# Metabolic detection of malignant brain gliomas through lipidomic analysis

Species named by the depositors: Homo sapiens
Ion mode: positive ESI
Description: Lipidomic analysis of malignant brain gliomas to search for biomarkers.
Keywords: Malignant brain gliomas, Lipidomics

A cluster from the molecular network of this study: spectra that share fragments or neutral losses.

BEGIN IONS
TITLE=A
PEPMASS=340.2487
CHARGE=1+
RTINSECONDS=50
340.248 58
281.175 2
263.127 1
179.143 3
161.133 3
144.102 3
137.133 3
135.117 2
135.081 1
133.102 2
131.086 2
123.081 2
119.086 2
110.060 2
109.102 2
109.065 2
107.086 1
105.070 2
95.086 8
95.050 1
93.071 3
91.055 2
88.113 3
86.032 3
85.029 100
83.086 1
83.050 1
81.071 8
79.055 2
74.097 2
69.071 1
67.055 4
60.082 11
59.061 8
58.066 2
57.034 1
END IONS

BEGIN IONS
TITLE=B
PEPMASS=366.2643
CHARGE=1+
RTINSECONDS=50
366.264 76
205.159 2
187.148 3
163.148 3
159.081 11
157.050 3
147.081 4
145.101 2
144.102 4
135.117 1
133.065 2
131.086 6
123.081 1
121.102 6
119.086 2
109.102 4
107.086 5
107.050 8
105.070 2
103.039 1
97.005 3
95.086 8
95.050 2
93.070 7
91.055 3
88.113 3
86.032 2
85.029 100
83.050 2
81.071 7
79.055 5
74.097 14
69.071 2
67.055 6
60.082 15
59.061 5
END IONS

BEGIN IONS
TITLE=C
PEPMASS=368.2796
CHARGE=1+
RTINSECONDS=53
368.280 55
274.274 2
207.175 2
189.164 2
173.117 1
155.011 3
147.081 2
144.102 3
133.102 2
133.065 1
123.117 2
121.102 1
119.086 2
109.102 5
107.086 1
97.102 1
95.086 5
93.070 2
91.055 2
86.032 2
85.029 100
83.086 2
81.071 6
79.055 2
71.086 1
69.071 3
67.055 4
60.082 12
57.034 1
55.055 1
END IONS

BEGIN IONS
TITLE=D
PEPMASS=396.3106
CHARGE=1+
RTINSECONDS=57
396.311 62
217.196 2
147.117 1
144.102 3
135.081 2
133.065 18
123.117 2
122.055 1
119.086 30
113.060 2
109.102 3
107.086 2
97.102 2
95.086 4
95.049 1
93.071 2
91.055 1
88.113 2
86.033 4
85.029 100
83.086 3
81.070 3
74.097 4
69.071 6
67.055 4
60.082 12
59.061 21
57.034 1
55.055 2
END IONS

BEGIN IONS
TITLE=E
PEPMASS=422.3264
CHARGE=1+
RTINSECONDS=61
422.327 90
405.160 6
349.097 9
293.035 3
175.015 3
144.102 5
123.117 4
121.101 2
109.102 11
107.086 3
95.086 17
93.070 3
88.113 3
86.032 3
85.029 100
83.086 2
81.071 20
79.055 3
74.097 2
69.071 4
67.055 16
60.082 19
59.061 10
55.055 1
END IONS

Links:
C = A +C2H4 (28.031)
E = C +C4H6 (54.047)
D = C +C2H4 (28.031)
C = B +H2 (2.015)

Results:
C: CAR 14:2, C21H37NO4, [M+H]+; acylcarnitine by its class-specific fragments.
A: Peaks explained: 95.086 C7H11+, 85.029 C4H5O2+, 81.071 C6H9+, 67.055 C5H7+, 60.082 C3H10N+. [M+H]+ of CAR 12:2, C19H33NO4 (rule-based lipid annotation).
E: [M+H]+ of CAR 18:3, C25H43NO4 (rule-based lipid annotation).
D: Ion formula C23H42NO4+; adduct and structure open. Class: Fatty Acyls. Estimated probability 1.00.
B: [M+H]+ of CAR 14:3, C21H35NO4 (rule-based lipid annotation).
